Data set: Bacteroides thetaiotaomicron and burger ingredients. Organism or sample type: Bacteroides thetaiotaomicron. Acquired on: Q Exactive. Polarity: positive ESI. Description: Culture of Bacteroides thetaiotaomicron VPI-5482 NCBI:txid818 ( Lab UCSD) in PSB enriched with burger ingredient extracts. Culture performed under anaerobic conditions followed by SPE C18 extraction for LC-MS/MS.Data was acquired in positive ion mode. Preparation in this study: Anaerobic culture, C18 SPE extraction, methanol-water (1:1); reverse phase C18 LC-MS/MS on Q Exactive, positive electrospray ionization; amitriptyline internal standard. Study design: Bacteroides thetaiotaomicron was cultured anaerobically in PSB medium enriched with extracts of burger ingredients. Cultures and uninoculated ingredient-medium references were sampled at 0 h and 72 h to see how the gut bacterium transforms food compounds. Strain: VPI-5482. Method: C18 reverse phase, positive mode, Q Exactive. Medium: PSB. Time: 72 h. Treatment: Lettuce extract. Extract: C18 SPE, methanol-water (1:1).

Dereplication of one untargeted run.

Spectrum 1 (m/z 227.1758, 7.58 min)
strong (>30%): 86.0966 [C5H12N+] 182.1541 [C11H20NO+ (CH3NO lost)] 227.1757 [C12H23N2O2+ (precursor)]
medium (5-30%): 114.0914 [C6H12NO+] 154.1591 [C10H20N+ (C2H3NO2 lost)] 163.0184 163.1117 [C11H15O+ (CH8N2O lost)] 181.0289 186.0346 199.1808 [C11H23N2O+ (CO lost)]
weak (<5%): 72.0448 97.0651 98.0965 107.0858 111.0444 [C6H7O2+] 121.1012 123.0807 135.1169 153.1274 169.0863 181.1220 [C11H17O2+ (CH6N2 lost)] 191.1069
Annotation: Composition C12H23N2O2+; not identified further. Class: Carboxylic acids and derivatives.

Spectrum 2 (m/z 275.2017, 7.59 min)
strong (>30%): 275.2010 [C18H27O2+ (precursor)]
medium (5-30%): 67.0547 [C5H7+] 69.0702 [C5H9+] 79.0545 [C6H7+] 81.0701 [C6H9+] 91.0544 [C7H7+] 93.0701 [C7H9+] 95.0858 [C7H11+] 105.0699 [C8H9+] 107.0856 [C8H11+] 119.0856 [C9H11+] 121.1012 [C9H13+] 131.0857 [C10H11+] 133.1012 [C10H13+] 145.1013 [C11H13+] 147.1169 [C11H15+] 159.1168 [C12H15+] 161.1333 [C12H17+] 171.1171 [C13H15+] 257.1916
weak (<5%): 109.1012 [C8H13+] 173.1329 [C13H17+]
Annotation: Composition C18H27O2+; not identified further. Class: Fatty Acyls.

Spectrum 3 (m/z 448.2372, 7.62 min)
strong (>30%): 146.0271 [C5H8NO2S+] 193.1227 [C12H17O2+] 211.1331 [C12H19O3+]
medium (5-30%): 70.0656 [C4H8N+] 81.0338 [C5H5O+] 81.0701 [C6H9+] 83.0856 [C6H11+] 95.0492 [C6H7O+] 100.0217 [C4H6NS+] 111.0805 [C7H11O+] 122.0271 [C3H8NO2S+] 123.0806 [C8H11O+] 125.0965 [C8H13O+] 175.1123 [C12H15O+] 186.0589 [C8H12NO2S+] 237.1488 [C14H21O3+] 273.1857 [C18H25O2+] 291.1959 [C18H27O3+] 309.2072 [C18H29O4+] 412.2158 [C21H34NO5S+ (2 H2O lost)]
weak (<5%): 97.1010 [C7H13+] 119.0857 [C9H11+]
Annotation: Likely formula C21H37NO7S ([M+H]+, ion C21H38NO7S+).

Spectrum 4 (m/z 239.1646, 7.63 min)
strong (>30%): 69.0702 [C5H9+] 97.0649 [C6H9O+] 105.0699 [C8H9+] 123.0805 [C8H11O+] 151.0755 [C9H11O2+ (C5H12O lost)] 203.1435 [C14H19O+ (2 H2O lost)] 221.1537 [C14H21O2+ (H2O lost)]
medium (5-30%): 55.0184 79.0545 [C6H7+] 81.0701 [C6H9+] 95.0856 [C7H11+] 107.0856 [C8H11+] 109.0648 [C7H9O+] 111.0441 [C6H7O2+] 119.0857 [C9H11+] 125.0965 [C8H13O+] 137.0600 [C8H9O2+] 137.0965 [C9H13O+] 161.1324 [C12H17+ (C2H6O3 lost)] 175.1487 [C13H19+ (CH2O2 + H2O lost)] 185.1322 239.1637 [C14H23O3+ (precursor)]
Annotation: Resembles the [M+H-H2O]+ spectrum of 5-hydroxyculmorin (CC1(C)C(O)CCC2(C)C3C(O)CC2(C)C(O)C31, m/z 237.1849); the precursor differs by +O -CH2. That gives C14H23O3+. The link is tentative.

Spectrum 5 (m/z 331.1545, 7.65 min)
strong (>30%): 137.0598 [C8H9O2+] 151.0755 [C9H11O2+] 189.0911 [C12H13O2+] 227.1069 [C15H15O2+] 255.1016 [C16H15O3+ (C3H8O2 lost)] 287.1280 [C17H19O4+ (C2H4O lost)]
medium (5-30%): 91.0545 [C7H7+] 119.0491 [C8H7O+] 149.0598 [C9H9O2+] 157.0645 [C11H9O+] 163.0755 [C10H11O2+] 165.0912 [C10H13O2+] 195.0802 [C14H11O+] 209.0968 [C15H13O+] 221.0969 [C16H13O+] 223.0761 253.0860 [C16H13O3+ (C3H10O2 lost)] 253.1227 [C17H17O2+ (C2H6O3 lost)] 285.1133 [C17H17O4+ (C2H6O lost)] 313.1441 [C19H21O4+ (H2O lost)]
weak (<5%): 161.0599 [C10H9O2+] 221.0593
Annotation: Composition C19H23O5+; not identified further.

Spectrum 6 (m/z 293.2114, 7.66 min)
strong (>30%): 67.0547 [C5H7+] 81.0702 [C6H9+] 93.0699 [C7H9+] 95.0492 [C6H7O+] 95.0857 [C7H11+] 105.0701 [C8H9+] 107.0855 [C8H11+] 119.0857 [C9H11+] 147.1172 [C11H15+] 275.2008 [C18H27O2+ (H2O lost)] 293.2111 [C18H29O3+ (precursor)]
medium (5-30%): 69.0702 [C5H9+] 79.0545 [C6H7+] 83.0857 [C6H11+] 91.0543 [C7H7+] 109.0646 [C7H9O+] 121.1013 [C9H13+] 123.0806 [C8H11O+] 133.1012 [C10H13+] 145.1010 [C11H13+] 149.0963 [C10H13O+] 163.1117 [C11H15O+]
Annotation: Composition C18H29O3+; not identified further. Class: Fatty Acyls.

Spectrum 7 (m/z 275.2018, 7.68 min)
strong (>30%): 275.2009 [C18H27O2+ (precursor)]
medium (5-30%): 55.0547 [C4H7+] 67.0546 [C5H7+] 69.0703 [C5H9+] 79.0545 [C6H7+] 81.0700 [C6H9+] 91.0543 [C7H7+] 93.0701 [C7H9+] 95.0856 [C7H11+] 105.0700 [C8H9+] 107.0857 [C8H11+] 119.0855 [C9H11+] 121.1011 [C9H13+] 131.0857 [C10H11+] 133.1013 [C10H13+] 145.1015 [C11H13+] 147.1171 [C11H15+] 159.1167 [C12H15+] 161.1326 [C12H17+] 257.1903 [C18H25O+ (H2O lost)]
weak (<5%): 173.1328 [C13H17+] 239.1803 [C18H23+ (2 H2O lost)]
Annotation: Composition C18H27O2+; not identified further. Class: Fatty Acyls.

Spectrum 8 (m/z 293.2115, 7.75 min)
strong (>30%): 81.0702 [C6H9+] 275.2009 [C18H27O2+ (H2O lost)] 293.2112 [C18H29O3+ (precursor)]
medium (5-30%): 67.0546 [C5H7+] 69.0703 [C5H9+] 79.0545 [C6H7+] 93.0699 [C7H9+] 95.0493 [C6H7O+] 95.0857 [C7H11+] 105.0700 [C8H9+] 107.0856 [C8H11+] 109.0648 [C7H9O+] 109.1011 [C8H13+] 119.0856 [C9H11+] 121.1012 [C9H13+] 131.0856 [C10H11+] 133.1013 [C10H13+] 145.1015 [C11H13+] 147.1170 [C11H15+] 149.0961 [C10H13O+] 163.1119 [C11H15O+] 257.1901 [C18H25O+ (2 H2O lost)]
Annotation: Composition C18H29O3+; not identified further. Class: Fatty Acyls.

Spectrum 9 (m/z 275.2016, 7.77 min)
strong (>30%): 133.1013 [C10H13+] 275.2008 [C18H27O2+ (precursor)]
medium (5-30%): 67.0545 [C5H7+] 69.0702 [C5H9+] 79.0544 [C6H7+] 81.0702 [C6H9+] 91.0542 [C7H7+] 93.0699 [C7H9+] 95.0855 [C7H11+] 105.0700 [C8H9+] 107.0857 [C8H11+] 119.0855 [C9H11+] 131.0857 [C10H11+] 145.1009 [C11H13+] 147.1167 [C11H15+] 149.0959 [C10H13O+] 159.1169 [C12H15+] 161.1323 [C12H17+] 173.1325 [C13H17+] 239.1795 [C18H23+ (2 H2O lost)] 257.1903 [C18H25O+ (H2O lost)]
weak (<5%): 83.0857 [C6H11+]
Annotation: Composition C18H27O2+; not identified further.

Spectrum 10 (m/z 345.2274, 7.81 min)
strong (>30%): 291.1957 [C18H27O3+ (3 H2O lost)]
medium (5-30%): 57.0340 [C3H5O+] 70.0655 81.0701 [C6H9+] 93.0701 [C7H9+] 95.0856 [C7H11+] 97.1015 [C7H13+] 99.0805 [C6H11O+] 107.0857 [C8H11+] 109.0651 [C7H9O+] 119.0853 [C9H11+] 123.0805 [C8H11O+] 127.0756 [C7H11O2+] 131.0858 [C10H11+] 145.1015 [C11H13+] 149.0963 [C10H13O+] 217.1595 [C15H21O+] 273.1862 [C18H25O2+ (H8O4 lost)]
weak (<5%): 95.0494 [C6H7O+] 161.0965 [C11H13O+] 163.1116 [C11H15O+] 237.1474
Annotation: Likely formula C18H32O6 ([M+H]+, ion C18H33O6+).
Candidates for C18H32O6 [M+H]+, with the chance of each: delta14-9-PhytoF, CCC(O)C=CC(O)C1CC(O)C(CCCCCCCC(=O)O)O1, p=0.08; FA 18:2+4O, CCC(O)C1CC(O)C(C=CC(O)CCCCCCCC(=O)O)O1, p=0.05; delta14-10-PhytoF, CCC(O)C=CC1OC(C(O)CCCCCCCC(=O)O)CC1O, p=0.04; other, p=0.83

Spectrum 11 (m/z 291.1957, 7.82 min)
strong (>30%): 109.0649 [C7H9O+] 135.0804 [C9H11O+] 273.1853 [C18H25O2+ (H2O lost)] 291.1957 [C18H27O3+ (precursor)]
medium (5-30%): 67.0547 [C5H7+] 79.0545 [C6H7+] 81.0700 [C6H9+] 91.0544 [C7H7+] 93.0701 [C7H9+] 95.0858 [C7H11+] 105.0704 [C8H9+] 107.0857 [C8H11+] 119.0856 [C9H11+] 121.0649 [C8H9O+] 123.0807 [C8H11O+] 131.0855 [C10H11+] 133.1014 [C10H13+] 145.1012 [C11H13+] 149.0963 [C10H13O+] 157.1015 [C12H13+] 159.1171 [C12H15+] 175.1485
Annotation: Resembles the [M+H-2H2O]+ spectrum of FA 18:2;O3 (m/z 293.2111); the precursor differs by -H2. That gives C18H27O3+. Treat the relationship as a lead only. Co-elutes with 10, which gives this ion as a fragment: possibly formed in the source.

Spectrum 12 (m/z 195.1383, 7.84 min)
strong (>30%): 67.0547 [C5H7+] 79.0545 [C6H7+] 81.0701 [C6H9+] 93.0700 [C7H9+] 95.0856 [C7H11+] 107.0856 [C8H11+ (C4H8O2 lost)] 133.1013 [C10H13+ (C2H6O2 lost)] 135.1169 [C10H15+ (C2H4O2 lost)] 149.1327 [C11H17+ (CH2O2 lost)] 159.1170 [C12H15+ (2 H2O lost)] 195.1380 [C12H19O2+ (precursor)]
medium (5-30%): 55.0548 [C4H7+] 69.0703 [C5H9+] 83.0494 [C5H7O+] 83.0857 [C6H11+] 91.0544 [C7H7+] 97.0649 [C6H9O+ (C6H10O lost)] 105.0701 [C8H9+ (C4H10O2 lost)] 117.0699 [C9H9+ (C3H10O2 lost)] 121.1013 [C9H13+ (C3H6O2 lost)] 131.0856 [C10H11+ (C2H8O2 lost)] 177.1275 [C12H17O+ (H2O lost)]
Annotation: Composition C12H19O2+; not identified further.

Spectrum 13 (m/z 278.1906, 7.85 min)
strong (>30%): 233.1328 [C18H17+ (C2H7N lost)] 278.1906 [C20H24N+ (precursor)]
medium (5-30%): 84.0810 [C5H10N+] 91.0543 [C7H7+ benzyl/tropylium] 105.0700 [C8H9+] 117.0699 [C9H9+] 155.0856 [C12H11+] 191.0856 [C15H11+ (C5H13N lost)]
weak (<5%): 58.0657 [C3H8N+ dimethyliminium] 129.0699 [C10H9+] 141.0699 [C11H9+] 178.0777 179.0857 [C14H11+ (C6H13N lost)] 192.0935 193.1013 [C15H13+ (C5H11N lost)] 203.0849 204.0936 205.1013 [C16H13+ from *C=C1c2ccccc2CCc2ccccc21] 207.1173 [C16H15+ from *C=C1c2ccccc2CCc2ccccc21] 218.1092 [C17H14+•]
Annotation: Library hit: Amitriptyline; C20H23N; [M+H]+; CN(C)CCC=C1c2ccccc2CCc2ccccc21. Belongs to Benzenoids / Dibenzocycloheptenes.

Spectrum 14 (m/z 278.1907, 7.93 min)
strong (>30%): 233.1328 [C18H17+ (C2H7N lost)] 278.1906 [C20H24N+ (precursor)]
medium (5-30%): 84.0810 [C5H10N+] 91.0543 [C7H7+ benzyl/tropylium] 105.0700 [C8H9+] 117.0700 [C9H9+] 155.0856 [C12H11+] 191.0856 [C15H11+ (C5H13N lost)] 218.1094 [C17H14+•]
weak (<5%): 58.0657 [C3H8N+ dimethyliminium] 115.0545 [C9H7+] 129.0699 [C10H9+] 141.0696 [C11H9+] 178.0778 179.0856 [C14H11+ (C6H13N lost)] 193.1011 [C15H13+ (C5H11N lost)] 204.0936 205.1014 [C16H13+ from *C=C1c2ccccc2CCc2ccccc21] 207.1170 [C16H15+ from *C=C1c2ccccc2CCc2ccccc21]
Annotation: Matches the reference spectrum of Amitriptyline. Formula C20H23N, ion [M+H]+, structure CN(C)CCC=C1c2ccccc2CCc2ccccc21. A positional isomer or stereoisomer could give the same spectrum.

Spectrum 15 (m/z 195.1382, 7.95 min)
strong (>30%): 67.0547 [C5H7+] 79.0545 [C6H7+] 81.0702 [C6H9+] 93.0700 [C7H9+] 95.0857 [C7H11+] 133.1014 [C10H13+ (C2H6O2 lost)] 135.1170 [C10H15+ (C2H4O2 lost)] 149.1328 [C11H17+ (CH2O2 lost)] 159.1171 [C12H15+ (2 H2O lost)] 195.1382 [C12H19O2+ (precursor)]
medium (5-30%): 69.0703 [C5H9+] 83.0859 [C6H11+] 91.0543 [C7H7+] 97.0647 [C6H9O+ (C6H10O lost)] 107.0857 [C8H11+ (C4H8O2 lost)] 111.0803 [C7H11O+ (C5H8O lost)] 117.0701 [C9H9+ (C3H10O2 lost)] 121.1014 [C9H13+ (C3H6O2 lost)] 131.0858 [C10H11+ (C2H8O2 lost)] 135.0808 [C9H11O+ (C3H8O lost)] 153.0907 [C9H13O2+ (C3H6 lost)] 177.1278 [C12H17O+ (H2O lost)]
Annotation: Composition C12H19O2+; not identified further.

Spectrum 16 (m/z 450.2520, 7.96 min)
strong (>30%): 193.1226 [C12H17O2+] 211.1331 [C12H19O3+]
medium (5-30%): 81.0338 [C5H5O+] 83.0857 [C6H11+] 109.1013 [C8H13+] 122.0273 [C3H8NO2S+] 139.1118 [C9H15O+] 155.1066 [C9H15O2+] 173.1176 [C9H17O3+] 175.1119 [C12H15O+] 293.2112 [C18H29O3+]
weak (<5%): 55.0548 67.0547 81.0702 95.0494 [C6H7O+] 105.0702 111.0804 [C7H11O+] 119.0860 121.1012 147.1170 [C11H15+] 157.1015 [C12H13+] 223.1336
Annotation: Likely formula C21H39NO7S ([M+H]+, ion C21H40NO7S+).

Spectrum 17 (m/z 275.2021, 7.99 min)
strong (>30%): 133.1013 [C10H13+] 275.2010 [C18H27O2+ (precursor)]
medium (5-30%): 67.0547 [C5H7+] 79.0545 [C6H7+] 81.0701 [C6H9+] 91.0542 [C7H7+] 93.0699 [C7H9+] 95.0857 [C7H11+] 105.0700 [C8H9+] 107.0856 [C8H11+] 119.0858 [C9H11+] 121.1012 [C9H13+] 129.0548 131.0856 [C10H11+] 145.1009 [C11H13+] 147.1172 [C11H15+] 149.0965 [C10H13O+] 159.0922 159.1173 [C12H15+] 161.1326 [C12H17+] 188.0706 257.1903 [C18H25O+ (H2O lost)]
Annotation: Composition C18H27O2+; not identified further.

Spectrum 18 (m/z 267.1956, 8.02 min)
strong (>30%): 71.0859 [C5H11+] 93.0701 [C7H9+] 95.0856 [C7H11+] 99.0805 [C6H11O+] 133.1013 [C10H13+] 137.0962 [C9H13O+] 151.1120 [C10H15O+] 155.1069 249.1852 [C16H25O2+ (H2O lost)] 267.1959 [C16H27O3+ (precursor)]
medium (5-30%): 67.0546 [C5H7+] 69.0703 [C5H9+] 81.0701 [C6H9+] 83.0858 [C6H11+] 91.0543 [C7H7+] 119.0856 [C9H11+] 121.1014 [C9H13+] 135.0806 [C9H11O+] 143.0705 165.1276 203.1796 [C15H23+ (CH2O2 + H2O lost)] 231.1749 [C16H23O+ (2 H2O lost)]
Annotation: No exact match. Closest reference: FA 18:2;O3 ([M+H-2H2O]+ 293.2111), shifted by -26.0157 (-C2H2). Ion formula C16H27O3+. The scaffold is a hypothesis.

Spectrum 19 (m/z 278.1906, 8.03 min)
strong (>30%): 233.1329 [C18H17+ (C2H7N lost)] 278.1908 [C20H24N+ (precursor)]
medium (5-30%): 84.0810 [C5H10N+] 91.0544 [C7H7+ benzyl/tropylium] 105.0700 [C8H9+] 117.0700 [C9H9+] 155.0857 [C12H11+] 191.0858 [C15H11+ (C5H13N lost)] 218.1095 [C17H14+•]
weak (<5%): 58.0656 [C3H8N+ dimethyliminium] 129.0699 [C10H9+] 178.0779 179.0855 [C14H11+ (C6H13N lost)] 193.1012 [C15H13+ (C5H11N lost)] 204.0936 205.1018 [C16H13+ from *C=C1c2ccccc2CCc2ccccc21] 231.1173
Annotation: Putatively Amitriptyline (C20H23N, [M+H]+): N(C)(C)CCC=C1c2ccccc2CCc2ccccc21. Belongs to Dibenzocycloheptenes.

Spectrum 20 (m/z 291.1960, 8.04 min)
strong (>30%): 109.0651 [C7H9O+] 273.1858 [C18H25O2+ (H2O lost)] 291.1960 [C18H27O3+ (precursor)]
medium (5-30%): 69.0706 [C5H9+] 81.0701 [C6H9+] 93.0702 [C7H9+] 95.0859 [C7H11+] 97.0654 [C6H9O+] 105.0704 [C8H9+] 107.0855 [C8H11+] 119.0860 [C9H11+] 121.0656 [C8H9O+] 121.1017 [C9H13+] 123.0810 [C8H11O+] 131.0863 [C10H11+] 133.1021 [C10H13+] 135.0805 [C9H11O+] 145.1019 [C11H13+] 147.1174 [C11H15+] 149.0962 [C10H13O+] 157.1021 [C12H13+] 159.1178 [C12H15+]
Annotation: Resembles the [M+H-2H2O]+ spectrum of FA 18:2;O3 (m/z 293.2111); the precursor differs by -H2. That gives C18H27O3+. The scaffold is a hypothesis.

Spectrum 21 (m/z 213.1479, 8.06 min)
strong (>30%): 67.0547 [C5H7+] 81.0701 [C6H9+] 93.0700 [C7H9+] 95.0856 [C7H11+] 107.0857 [C8H11+] 121.0078 133.1012 [C10H13+ (C2H8O3 lost)] 135.1171 [C10H15+ (C2H6O3 lost)] 139.0182 149.1325 [C11H17+ (CH2O2 + H2O lost)] 159.1172 [C12H15+ (3 H2O lost)]
medium (5-30%): 69.0705 [C5H9+] 79.0546 [C6H7+] 83.0859 [C6H11+] 97.0649 [C6H9O+] 111.0806 [C7H11O+] 121.1014 [C9H13+ (C3H8O3 lost)] 130.9631 131.0854 [C10H11+ (C2H10O3 lost)] 172.0193 185.0712 195.1378 [C12H19O2+ (H2O lost)]
Annotation: Composition C12H21O3+; not identified further.

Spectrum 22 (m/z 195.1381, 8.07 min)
strong (>30%): 67.0546 [C5H7+] 81.0701 [C6H9+] 93.0700 [C7H9+] 95.0856 [C7H11+] 107.0857 [C8H11+ (C4H8O2 lost)] 133.1013 [C10H13+ (C2H6O2 lost)] 135.1169 [C10H15+ (C2H4O2 lost)] 149.1328 [C11H17+ (CH2O2 lost)] 159.1171 [C12H15+ (2 H2O lost)] 195.1377 [C12H19O2+ (precursor)]
medium (5-30%): 69.0702 [C5H9+] 79.0545 [C6H7+] 81.0338 [C5H5O+] 83.0858 [C6H11+] 91.0544 [C7H7+] 95.0494 [C6H7O+] 97.0651 [C6H9O+ (C6H10O lost)] 105.0701 [C8H9+ (C4H10O2 lost)] 117.0699 [C9H9+ (C3H10O2 lost)] 121.1015 [C9H13+ (C3H6O2 lost)] 131.0856 [C10H11+ (C2H8O2 lost)] 177.1273 [C12H17O+ (H2O lost)]
Annotation: Composition C12H19O2+; not identified further.

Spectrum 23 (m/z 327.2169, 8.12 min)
strong (>30%): 123.0806 [C8H11O+] 273.1849 [C18H25O2+ (3 H2O lost)] 291.1957 [C18H27O3+ (2 H2O lost)]
medium (5-30%): 57.0341 [C3H5O+] 67.0547 [C5H7+] 79.0544 [C6H7+] 81.0702 [C6H9+] 93.0701 [C7H9+] 95.0856 [C7H11+] 97.0651 [C6H9O+] 105.0699 [C8H9+] 107.0855 [C8H11+] 109.0651 [C7H9O+] 109.1011 [C8H13+] 119.0855 [C9H11+] 121.1013 [C9H13+] 125.0963 [C8H13O+] 131.0858 [C10H11+] 149.0967 [C10H13O+] 161.0966 [C11H13O+] 255.1747 [C18H23O+ (H8O4 lost)] 309.2070 [C18H29O4+ (H2O lost)]
Annotation: Likely formula C18H30O5 ([M+H]+, ion C18H31O5+).

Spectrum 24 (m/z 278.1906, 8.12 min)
strong (>30%): 233.1330 [C18H17+ (C2H7N lost)] 278.1908 [C20H24N+ (precursor)]
medium (5-30%): 84.0810 [C5H10N+] 91.0543 [C7H7+ benzyl/tropylium] 105.0700 [C8H9+] 117.0700 [C9H9+] 155.0857 [C12H11+] 191.0857 [C15H11+ (C5H13N lost)]
weak (<5%): 58.0656 [C3H8N+ dimethyliminium] 58.8875 66.8808 129.0700 [C10H9+] 140.1078 178.0779 179.0860 [C14H11+ (C6H13N lost)] 193.1005 [C15H13+ (C5H11N lost)] 204.0938 205.1015 [C16H13+ from *C=C1c2ccccc2CCc2ccccc21] 218.1084 [C17H14+•]
Annotation: [M+H]+ of Amitriptyline (C20H23N); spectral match. CN(C)CCC=C1c2ccccc2CCc2ccccc21 Stereochemistry is not determined. Belongs to Benzenoids / Dibenzocycloheptenes.

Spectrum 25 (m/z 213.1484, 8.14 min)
strong (>30%): 67.0547 [C5H7+] 81.0702 [C6H9+] 93.0700 [C7H9+] 95.0858 [C7H11+] 107.0856 [C8H11+] 121.0078 133.1014 [C10H13+ (C2H8O3 lost)] 135.1171 [C10H15+ (C2H6O3 lost)] 139.0183 149.1328 [C11H17+ (CH2O2 + H2O lost)] 159.1173 [C12H15+ (3 H2O lost)]
medium (5-30%): 69.0704 [C5H9+] 79.0546 [C6H7+] 83.0856 [C6H11+] 85.0650 [C5H9O+] 91.0544 [C7H7+] 97.0651 [C6H9O+] 111.0804 [C7H11O+] 121.1013 [C9H13+ (C3H8O3 lost)] 172.0187 177.1276 [C12H17O+ (2 H2O lost)] 195.1382 [C12H19O2+ (H2O lost)]
Annotation: Composition C12H21O3+; not identified further.
